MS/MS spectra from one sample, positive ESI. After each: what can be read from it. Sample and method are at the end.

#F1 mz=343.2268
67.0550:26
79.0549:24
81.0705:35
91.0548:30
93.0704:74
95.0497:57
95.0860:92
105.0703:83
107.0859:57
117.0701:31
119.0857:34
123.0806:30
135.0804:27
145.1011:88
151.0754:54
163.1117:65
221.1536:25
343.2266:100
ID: The ion is C22H31O3+. Confidence 1.00. Collision energy 27.5.
Peaks:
  67.0550: C5H7+
  79.0549: C6H7+
  81.0705: C6H9+
  91.0548: C7H7+
  93.0704: C7H9+
  95.0497: C6H7O+
  95.0860: C7H11+
  105.0703: C8H9+
  107.0859: C8H11+
  117.0701: C9H9+
  119.0857: C9H11+
  123.0806: C8H11O+
  135.0804: C9H11O+
  145.1011: C11H13+
  151.0754: C9H11O2+
  163.1117: C11H15O+
  221.1536: C14H21O2+
  343.2266: precursor

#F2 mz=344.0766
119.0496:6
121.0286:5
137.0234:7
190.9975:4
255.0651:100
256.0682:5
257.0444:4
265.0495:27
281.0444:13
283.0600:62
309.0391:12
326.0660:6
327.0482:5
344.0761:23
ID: The ion is C17H14NO7+. Confidence 0.99. Collision energy 27.5.
Peaks:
  119.0496: C8H7O+
  121.0286: C7H5O2+
  137.0234: C7H5O3+
  255.0651: C15H11O4+ (loss of C2H3NO3)
  257.0444: C14H9O5+ (loss of C3H5NO2)
  265.0495: C16H9O4+ (loss of CH5NO3)
  281.0444: C16H9O5+ (loss of CH5NO2)
  283.0600: C16H11O5+ (loss of CH3NO2)
  309.0391: C17H9O6+ (loss of H2O + NH3)
  326.0660: C17H12NO6+ (loss of H2O)
  344.0761: precursor

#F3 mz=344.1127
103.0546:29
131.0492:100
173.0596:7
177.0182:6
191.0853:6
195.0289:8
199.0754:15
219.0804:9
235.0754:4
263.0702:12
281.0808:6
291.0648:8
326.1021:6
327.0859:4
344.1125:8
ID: The ion is C18H18NO6+. Confidence 1.00. Collision energy 27.5.
Peaks:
  103.0546: C8H7+
  131.0492: C9H7O+
  173.0596: C11H9O2+
  177.0182: C9H5O4+
  191.0853: C15H11+
  195.0289: C9H7O5+
  199.0754: C13H11O2+
  219.0804: C16H11O+
  235.0754: C16H11O2+
  263.0702: C17H11O3+ (loss of CH7NO3)
  281.0808: C17H13O4+ (loss of CH5NO2)
  291.0648: C18H11O4+ (loss of 2 H2O + NH3)
  326.1021: C18H16NO5+ (loss of H2O)
  327.0859: C18H15O6+ (loss of NH3)
  344.1125: precursor

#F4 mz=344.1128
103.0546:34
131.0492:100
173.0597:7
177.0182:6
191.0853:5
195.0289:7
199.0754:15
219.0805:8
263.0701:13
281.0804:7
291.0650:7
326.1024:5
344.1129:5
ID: The ion is C18H18NO6+. Confidence 1.00. Collision energy 27.5.
Peaks:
  103.0546: C8H7+
  131.0492: C9H7O+
  173.0597: C11H9O2+
  177.0182: C9H5O4+
  191.0853: C15H11+
  195.0289: C9H7O5+
  199.0754: C13H11O2+
  219.0805: C16H11O+
  263.0701: C17H11O3+ (loss of CH7NO3)
  281.0804: C17H13O4+ (loss of CH5NO2)
  291.0650: C18H11O4+ (loss of 2 H2O + NH3)
  326.1024: C18H16NO5+ (loss of H2O)
  344.1129: precursor

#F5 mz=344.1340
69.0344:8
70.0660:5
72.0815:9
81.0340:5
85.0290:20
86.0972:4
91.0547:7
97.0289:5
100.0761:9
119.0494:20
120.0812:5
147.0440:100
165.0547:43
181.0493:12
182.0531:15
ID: The ion is C15H22NO8+. Class: Organooxygen compounds. Confidence 1.00. Collision energy 27.5.
Peaks:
  69.0344: C4H5O+
  81.0340: C5H5O+
  85.0290: C4H5O2+
  91.0547: C7H7+
  97.0289: C5H5O2+
  119.0494: C8H7O+
  147.0440: C9H7O2+
  165.0547: C9H9O3+
  181.0493: C9H9O4+

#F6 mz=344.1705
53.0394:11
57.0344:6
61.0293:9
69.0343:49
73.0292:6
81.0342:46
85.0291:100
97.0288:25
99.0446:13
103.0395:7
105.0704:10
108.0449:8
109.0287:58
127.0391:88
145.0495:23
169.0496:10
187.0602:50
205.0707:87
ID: Ion C16H26NO7+, likely [M+NH4]+ of C16H22O7; structure open. Confidence 0.99. Collision energy 27.5.
Peaks:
  53.0394: C4H5+
  57.0344: C3H5O+
  61.0293: C2H5O2+
  69.0343: C4H5O+
  73.0292: C3H5O2+
  81.0342: C5H5O+
  85.0291: C4H5O2+
  97.0288: C5H5O2+
  99.0446: C5H7O2+
  103.0395: C4H7O3+
  105.0704: C8H9+
  109.0287: C6H5O2+
  127.0391: C6H7O3+
  145.0495: C6H9O4+
  169.0496: C8H9O4+
  187.0602: C8H11O5+
  205.0707: C8H13O6+
Candidates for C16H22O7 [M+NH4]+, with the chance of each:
  CC(=O)OCC1OC(OCCc2ccccc2)C(O)C(O)C1O (in silico) (0.16)
  something else (0.84)

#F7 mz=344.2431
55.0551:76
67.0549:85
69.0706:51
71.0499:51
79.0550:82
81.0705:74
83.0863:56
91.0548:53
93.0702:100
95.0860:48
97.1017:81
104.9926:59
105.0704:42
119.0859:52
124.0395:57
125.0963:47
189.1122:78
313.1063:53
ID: The ion is C18H34NO5+. Confidence 1.00. Collision energy 27.5.
Peaks:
  55.0551: C4H7+
  67.0549: C5H7+
  69.0706: C5H9+
  71.0499: C4H7O+
  79.0550: C6H7+
  81.0705: C6H9+
  83.0863: C6H11+
  91.0548: C7H7+
  93.0702: C7H9+
  95.0860: C7H11+
  97.1017: C7H13+
  105.0704: C8H9+
  119.0859: C9H11+
  125.0963: C8H13O+
  189.1122: C9H17O4+

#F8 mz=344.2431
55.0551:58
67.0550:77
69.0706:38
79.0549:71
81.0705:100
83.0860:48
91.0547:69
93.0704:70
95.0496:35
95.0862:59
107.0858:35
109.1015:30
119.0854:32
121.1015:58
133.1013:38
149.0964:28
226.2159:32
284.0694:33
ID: The ion is C18H34NO5+. Confidence 1.00. Collision energy 27.5.
Peaks:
  55.0551: C4H7+
  67.0550: C5H7+
  69.0706: C5H9+
  79.0549: C6H7+
  81.0705: C6H9+
  83.0860: C6H11+
  91.0547: C7H7+
  93.0704: C7H9+
  95.0496: C6H7O+
  95.0862: C7H11+
  107.0858: C8H11+
  109.1015: C8H13+
  119.0854: C9H11+
  121.1015: C9H13+
  133.1013: C10H13+
  149.0964: C10H13O+
  226.2159: C14H28NO+

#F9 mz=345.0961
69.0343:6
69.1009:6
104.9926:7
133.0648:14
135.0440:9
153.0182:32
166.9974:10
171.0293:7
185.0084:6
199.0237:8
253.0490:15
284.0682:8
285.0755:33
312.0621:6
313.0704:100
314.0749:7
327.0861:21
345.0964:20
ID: Ion C18H17O7+, likely [M+H]+ of C18H16O7; structure open. Confidence 1.00. Collision energy 27.5.
Peaks:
  69.0343: C4H5O+
  133.0648: C9H9O+
  135.0440: C8H7O2+
  153.0182: C7H5O4+
  171.0293: C7H7O5+
  185.0084: C7H5O6+
  199.0237: C8H7O6+
  253.0490: C15H9O4+ (loss of C3H8O3)
  285.0755: C16H13O5+ (loss of C2H4O2)
  313.0704: C17H13O6+ (loss of CH4O)
  327.0861: C18H15O6+ (loss of H2O)
  345.0964: precursor
Candidates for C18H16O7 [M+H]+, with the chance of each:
  Nevadensin, COc1ccc(-c2cc(=O)c3c(O)c(OC)c(O)c(OC)c3o2)cc1 (0.15)
  something else (0.85)

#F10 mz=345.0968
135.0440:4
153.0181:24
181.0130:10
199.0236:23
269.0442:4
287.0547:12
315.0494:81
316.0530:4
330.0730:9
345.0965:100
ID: Level 3: related to the [M+H]+ ion of 2-(3,4-dihydroxyphenyl)-5,7-dihydroxy-6,8-dimethoxychromen-4-one, COc1c(O)c(OC)c2oc(-c3ccc(O)c(O)c3)cc(=O)c2c1O, with +CH2 -O (-1.9793 Da). Likely C18H16O7, observed as [M+H]+. The formula is firmer than the structure. Collision energy 27.5.
Peaks:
  135.0440: C8H7O2+
  153.0181: C7H5O4+
  181.0130: C8H5O5+
  199.0236: C8H7O6+
  287.0547: C15H11O6+ (loss of C3H6O)
  315.0494: C16H11O7+ (loss of C2H6)
  330.0730: C17H14O7+•
  345.0965: precursor

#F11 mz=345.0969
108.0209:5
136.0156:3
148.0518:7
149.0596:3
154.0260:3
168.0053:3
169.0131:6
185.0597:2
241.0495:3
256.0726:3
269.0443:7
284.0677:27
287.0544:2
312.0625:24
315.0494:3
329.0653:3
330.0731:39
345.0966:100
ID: Ion C18H17O7+, likely [M+H]+ of C18H16O7; structure open. Class: Flavonoids. Confidence 0.98. Collision energy 27.5.
Peaks:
  108.0209: C6H4O2+•
  148.0518: C9H8O2+•
  149.0596: C9H9O2+
  169.0131: C7H5O5+
  185.0597: C12H9O2+
  241.0495: C14H9O4+
  269.0443: C15H9O5+ (loss of C3H8O2)
  284.0677: C16H12O5+•
  287.0544: C15H11O6+ (loss of C3H6O)
  312.0625: C17H12O6+•
  315.0494: C16H11O7+ (loss of C2H6)
  329.0653: C17H13O7+ (loss of CH4)
  330.0731: C17H14O7+•
  345.0966: precursor
Candidates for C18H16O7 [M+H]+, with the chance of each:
  Cirsilineol, COc1cc(-c2cc(=O)c3c(O)c(OC)c(OC)cc3o2)ccc1O (0.50)
  Eupatorin, COc1ccc(-c2cc(=O)c3c(O)c(OC)c(OC)cc3o2)cc1O (0.31)
  something else (0.19)

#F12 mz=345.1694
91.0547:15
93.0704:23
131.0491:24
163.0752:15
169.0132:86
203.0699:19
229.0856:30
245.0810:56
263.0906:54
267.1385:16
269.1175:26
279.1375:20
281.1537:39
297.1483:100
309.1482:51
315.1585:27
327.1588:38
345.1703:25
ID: The ion is C20H25O5+. Confidence 0.99. Collision energy 27.5.
Peaks:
  91.0547: C7H7+
  93.0704: C7H9+
  131.0491: C9H7O+
  163.0752: C10H11O2+
  169.0132: C7H5O5+
  203.0699: C12H11O3+
  229.0856: C14H13O3+
  245.0810: C14H13O4+
  267.1385: C18H19O2+ (loss of C2H6O3)
  269.1175: C17H17O3+ (loss of C3H8O2)
  279.1375: C19H19O2+ (loss of CH6O3)
  281.1537: C19H21O2+ (loss of CH2O2 + H2O)
  297.1483: C19H21O3+ (loss of CH4O2)
  309.1482: C20H21O3+ (loss of 2 H2O)
  315.1585: C19H23O4+ (loss of CH2O)
  327.1588: C20H23O4+ (loss of H2O)
  345.1703: precursor

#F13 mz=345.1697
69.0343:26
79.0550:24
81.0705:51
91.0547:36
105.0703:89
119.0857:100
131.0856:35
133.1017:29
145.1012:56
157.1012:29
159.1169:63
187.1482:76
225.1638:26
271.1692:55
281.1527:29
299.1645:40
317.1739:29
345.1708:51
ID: The ion is C20H25O5+. Confidence 1.00. Collision energy 27.5.
Peaks:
  69.0343: C4H5O+
  79.0550: C6H7+
  81.0705: C6H9+
  91.0547: C7H7+
  105.0703: C8H9+
  119.0857: C9H11+
  131.0856: C10H11+
  133.1017: C10H13+
  145.1012: C11H13+
  157.1012: C12H13+
  159.1169: C12H15+
  187.1482: C14H19+
  225.1638: C17H21+
  271.1692: C18H23O2+ (loss of C2H2O3)
  299.1645: C19H23O3+ (loss of CH2O2)
  345.1708: precursor

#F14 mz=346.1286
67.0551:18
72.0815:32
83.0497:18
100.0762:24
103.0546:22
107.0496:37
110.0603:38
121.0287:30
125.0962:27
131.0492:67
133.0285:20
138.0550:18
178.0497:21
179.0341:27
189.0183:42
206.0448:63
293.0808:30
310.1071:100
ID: Ion C18H20NO6+, likely [M+H]+ of C18H19NO6; structure open. Confidence 0.81. Collision energy 27.5.
Peaks:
  67.0551: C5H7+
  72.0815: C4H10N+
  83.0497: C5H7O+
  100.0762: C5H10NO+
  103.0546: C8H7+
  107.0496: C7H7O+
  110.0603: C6H8NO+
  121.0287: C7H5O2+
  125.0962: C8H13O+
  131.0492: C9H7O+
  133.0285: C8H5O2+
  138.0550: C7H8NO2+
  178.0497: C9H8NO3+
  179.0341: C9H7O4+
  206.0448: C10H8NO4+
  293.0808: C18H13O4+ (loss of 2 H2O + NH3)
  310.1071: C18H16NO4+ (loss of 2 H2O)

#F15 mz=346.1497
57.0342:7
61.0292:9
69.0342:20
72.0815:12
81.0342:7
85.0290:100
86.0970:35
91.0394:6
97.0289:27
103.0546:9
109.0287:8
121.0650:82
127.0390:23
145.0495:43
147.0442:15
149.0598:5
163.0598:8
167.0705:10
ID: The ion is C15H24NO8+. Confidence 1.00. Collision energy 27.5.
Peaks:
  57.0342: C3H5O+
  61.0292: C2H5O2+
  69.0342: C4H5O+
  81.0342: C5H5O+
  85.0290: C4H5O2+
  91.0394: C3H7O3+
  97.0289: C5H5O2+
  103.0546: C8H7+
  109.0287: C6H5O2+
  121.0650: C8H9O+
  127.0390: C6H7O3+
  145.0495: C6H9O4+
  147.0442: C9H7O2+
  149.0598: C9H9O2+
  163.0598: C6H11O5+
  167.0705: C9H11O3+

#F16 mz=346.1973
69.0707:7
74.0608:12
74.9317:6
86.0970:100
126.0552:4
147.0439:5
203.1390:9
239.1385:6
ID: Ion C15H28N3O6+, likely [M+H]+ of C15H27N3O6; structure open. Confidence 0.99. Collision energy 27.5.
Peaks:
  69.0707: C5H9+
  74.0608: C3H8NO+
  86.0970: C5H12N+
  126.0552: C6H8NO2+
  147.0439: C9H7O2+
  203.1390: C9H19N2O3+
  239.1385: C12H19N2O3+

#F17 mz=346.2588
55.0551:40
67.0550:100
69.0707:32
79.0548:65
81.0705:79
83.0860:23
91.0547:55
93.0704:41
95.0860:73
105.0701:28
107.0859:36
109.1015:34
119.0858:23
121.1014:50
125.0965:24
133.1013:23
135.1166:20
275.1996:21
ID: Ion C18H36NO5+, likely [M+NH4]+ of C18H32O5; structure open. Confidence 0.97. Collision energy 27.5.
Peaks:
  55.0551: C4H7+
  67.0550: C5H7+
  69.0707: C5H9+
  79.0548: C6H7+
  81.0705: C6H9+
  83.0860: C6H11+
  91.0547: C7H7+
  93.0704: C7H9+
  95.0860: C7H11+
  105.0701: C8H9+
  107.0859: C8H11+
  109.1015: C8H13+
  119.0858: C9H11+
  121.1014: C9H13+
  125.0965: C8H13O+
  133.1013: C10H13+
  135.1166: C10H15+

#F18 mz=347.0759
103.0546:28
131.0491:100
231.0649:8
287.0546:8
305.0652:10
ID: Best ion formula, uncertain: C17H15O8+. Confidence 0.88. Collision energy 27.5.
Peaks:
  103.0546: C8H7+
  131.0491: C9H7O+
  231.0649: C13H11O4+
  287.0546: C15H11O6+ (loss of C2H4O2)
  305.0652: C15H13O7+ (loss of C2H2O)

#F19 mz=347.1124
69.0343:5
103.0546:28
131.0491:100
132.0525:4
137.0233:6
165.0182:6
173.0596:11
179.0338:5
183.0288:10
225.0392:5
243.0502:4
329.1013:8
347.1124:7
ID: Ion C18H19O7+, likely [M+H]+ of C18H18O7; structure open. Confidence 0.99. Collision energy 27.5.
Peaks:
  69.0343: C4H5O+
  103.0546: C8H7+
  131.0491: C9H7O+
  137.0233: C7H5O3+
  165.0182: C8H5O4+
  173.0596: C11H9O2+
  179.0338: C9H7O4+
  183.0288: C8H7O5+
  225.0392: C10H9O6+
  243.0502: C10H11O7+
  329.1013: C18H17O6+ (loss of H2O)
  347.1124: precursor

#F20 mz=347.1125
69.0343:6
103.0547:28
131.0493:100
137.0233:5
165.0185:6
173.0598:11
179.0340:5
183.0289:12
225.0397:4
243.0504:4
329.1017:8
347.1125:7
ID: Ion C18H19O7+, likely [M+H]+ of C18H18O7; structure open. Confidence 0.99. Collision energy 27.5.
Peaks:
  69.0343: C4H5O+
  103.0547: C8H7+
  131.0493: C9H7O+
  137.0233: C7H5O3+
  165.0185: C8H5O4+
  173.0598: C11H9O2+
  179.0340: C9H7O4+
  183.0289: C8H7O5+
  225.0397: C10H9O6+
  243.0504: C10H11O7+
  329.1017: C18H17O6+ (loss of H2O)
  347.1125: precursor

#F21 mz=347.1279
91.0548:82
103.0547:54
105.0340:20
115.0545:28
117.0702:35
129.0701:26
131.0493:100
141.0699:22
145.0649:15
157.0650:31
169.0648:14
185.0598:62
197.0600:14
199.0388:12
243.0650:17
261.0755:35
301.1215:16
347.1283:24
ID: The ion is C22H19O4+. Confidence 1.00. Collision energy 27.5.
Peaks:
  91.0548: C7H7+
  103.0547: C8H7+
  105.0340: C7H5O+
  115.0545: C9H7+
  117.0702: C9H9+
  129.0701: C10H9+
  131.0493: C9H7O+
  141.0699: C11H9+
  145.0649: C10H9O+
  157.0650: C11H9O+
  169.0648: C12H9O+
  185.0598: C12H9O2+
  197.0600: C13H9O2+
  199.0388: C12H7O3+
  243.0650: C14H11O4+
  347.1283: precursor

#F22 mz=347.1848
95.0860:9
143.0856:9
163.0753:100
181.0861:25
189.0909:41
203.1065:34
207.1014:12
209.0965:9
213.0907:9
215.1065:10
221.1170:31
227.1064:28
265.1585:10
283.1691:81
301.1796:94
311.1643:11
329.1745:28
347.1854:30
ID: The ion is C20H27O5+. Confidence 1.00. Collision energy 27.5.
Peaks:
  95.0860: C7H11+
  143.0856: C11H11+
  163.0753: C10H11O2+
  181.0861: C10H13O3+
  189.0909: C12H13O2+
  203.1065: C13H15O2+
  207.1014: C12H15O3+
  213.0907: C14H13O2+
  215.1065: C14H15O2+
  221.1170: C13H17O3+
  227.1064: C15H15O2+
  265.1585: C19H21O+ (loss of CH6O4)
  283.1691: C19H23O2+ (loss of CH2O2 + H2O)
  301.1796: C19H25O3+ (loss of CH2O2)
  311.1643: C20H23O3+ (loss of 2 H2O)
  329.1745: C20H25O4+ (loss of H2O)
  347.1854: precursor

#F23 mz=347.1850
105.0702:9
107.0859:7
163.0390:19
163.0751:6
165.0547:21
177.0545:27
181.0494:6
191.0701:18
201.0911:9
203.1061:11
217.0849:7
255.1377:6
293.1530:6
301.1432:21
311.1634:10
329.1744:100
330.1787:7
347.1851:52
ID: The ion is C20H27O5+. Confidence 0.98. Collision energy 27.5.
Peaks:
  105.0702: C8H9+
  107.0859: C8H11+
  163.0390: C9H7O3+
  163.0751: C10H11O2+
  165.0547: C9H9O3+
  177.0545: C10H9O3+
  181.0494: C9H9O4+
  191.0701: C11H11O3+
  201.0911: C13H13O2+
  203.1061: C13H15O2+
  255.1377: C17H19O2+ (loss of C3H8O3)
  293.1530: C20H21O2+ (loss of 3 H2O)
  301.1432: C18H21O4+ (loss of C2H6O)
  329.1744: C20H25O4+ (loss of H2O)
  347.1851: precursor

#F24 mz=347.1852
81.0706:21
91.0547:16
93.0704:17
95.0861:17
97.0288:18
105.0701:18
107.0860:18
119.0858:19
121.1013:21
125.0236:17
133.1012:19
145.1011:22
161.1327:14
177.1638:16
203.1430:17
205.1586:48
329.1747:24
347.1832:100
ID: Unassigned. Collision energy 27.5.

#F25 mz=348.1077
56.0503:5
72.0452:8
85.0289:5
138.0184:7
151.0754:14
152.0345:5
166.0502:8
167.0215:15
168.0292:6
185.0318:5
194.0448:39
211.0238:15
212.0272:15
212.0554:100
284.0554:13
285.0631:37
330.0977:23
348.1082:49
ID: Best ion formula, uncertain: C17H18NO7+. Confidence 0.85. Collision energy 27.5.
Peaks:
  56.0503: C3H6N+
  72.0452: C3H6NO+
  85.0289: C4H5O2+
  138.0184: C6H4NO3+
  151.0754: C9H11O2+
  152.0345: C7H6NO3+
  166.0502: C8H8NO3+
  167.0215: C7H5NO4+•
  168.0292: C7H6NO4+
  194.0448: C9H8NO4+
  211.0238: C9H7O6+
  212.0554: C9H10NO5+
  284.0554: C15H10NO5+ (loss of C2H8O2)
  285.0631: C15H11NO5+•
  330.0977: C17H16NO6+ (loss of H2O)
  348.1082: precursor

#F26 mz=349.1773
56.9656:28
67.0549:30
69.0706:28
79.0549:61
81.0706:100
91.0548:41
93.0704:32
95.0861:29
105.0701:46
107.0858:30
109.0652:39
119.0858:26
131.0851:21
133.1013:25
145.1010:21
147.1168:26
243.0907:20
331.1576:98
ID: Ion C18H30KO4+, likely [M+K]+ of C18H30O4; structure open. Confidence 0.90. Collision energy 27.5.
Peaks:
  67.0549: C5H7+
  69.0706: C5H9+
  79.0549: C6H7+
  81.0706: C6H9+
  91.0548: C7H7+
  93.0704: C7H9+
  95.0861: C7H11+
  105.0701: C8H9+
  107.0858: C8H11+
  109.0652: C7H9O+
  119.0858: C9H11+
  131.0851: C10H11+
  133.1013: C10H13+
  145.1010: C11H13+
  147.1168: C11H15+

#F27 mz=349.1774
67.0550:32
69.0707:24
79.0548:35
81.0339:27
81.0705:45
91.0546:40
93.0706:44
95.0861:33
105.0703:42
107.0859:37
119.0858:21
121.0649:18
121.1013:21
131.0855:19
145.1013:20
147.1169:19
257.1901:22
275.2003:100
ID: Ion C18H30KO4+, likely [M+K]+ of C18H30O4; structure open. Confidence 0.95. Collision energy 27.5.
Peaks:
  67.0550: C5H7+
  69.0707: C5H9+
  79.0548: C6H7+
  81.0339: C5H5O+
  81.0705: C6H9+
  91.0546: C7H7+
  93.0706: C7H9+
  95.0861: C7H11+
  105.0703: C8H9+
  107.0859: C8H11+
  119.0858: C9H11+
  121.0649: C8H9O+
  121.1013: C9H13+
  131.0855: C10H11+
  145.1013: C11H13+
  147.1169: C11H15+
  257.1901: C18H25O+ (loss of H5KO3)
  275.2003: C18H27O2+ (loss of H3KO2)

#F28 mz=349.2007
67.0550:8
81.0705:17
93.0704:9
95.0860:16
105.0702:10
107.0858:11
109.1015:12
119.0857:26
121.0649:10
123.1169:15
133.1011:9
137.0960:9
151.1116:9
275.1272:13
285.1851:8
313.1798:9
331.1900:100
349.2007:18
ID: Ion C20H29O5+, likely [M+H]+ of C20H28O5; structure open. Confidence 0.93. Collision energy 27.5.
Peaks:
  67.0550: C5H7+
  81.0705: C6H9+
  93.0704: C7H9+
  95.0860: C7H11+
  105.0702: C8H9+
  107.0858: C8H11+
  109.1015: C8H13+
  119.0857: C9H11+
  121.0649: C8H9O+
  123.1169: C9H15+
  133.1011: C10H13+
  137.0960: C9H13O+
  151.1116: C10H15O+
  275.1272: C16H19O4+ (loss of C4H10O)
  285.1851: C19H25O2+ (loss of CH2O2 + H2O)
  313.1798: C20H25O3+ (loss of 2 H2O)
  331.1900: C20H27O4+ (loss of H2O)
  349.2007: precursor

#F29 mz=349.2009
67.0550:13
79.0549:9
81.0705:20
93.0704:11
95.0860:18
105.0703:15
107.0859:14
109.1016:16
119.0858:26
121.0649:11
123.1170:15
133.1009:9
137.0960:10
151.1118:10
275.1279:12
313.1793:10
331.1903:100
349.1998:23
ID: The ion is C20H29O5+. Confidence 1.00. Collision energy 27.5.
Peaks:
  67.0550: C5H7+
  79.0549: C6H7+
  81.0705: C6H9+
  93.0704: C7H9+
  95.0860: C7H11+
  105.0703: C8H9+
  107.0859: C8H11+
  109.1016: C8H13+
  119.0858: C9H11+
  121.0649: C8H9O+
  123.1170: C9H15+
  133.1009: C10H13+
  137.0960: C9H13O+
  151.1118: C10H15O+
  275.1279: C16H19O4+ (loss of C4H10O)
  313.1793: C20H25O3+ (loss of 2 H2O)
  331.1903: C20H27O4+ (loss of H2O)
  349.1998: precursor

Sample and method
Study organism: Scutellaria barbata
MS platform: Q Exactive
Dataset: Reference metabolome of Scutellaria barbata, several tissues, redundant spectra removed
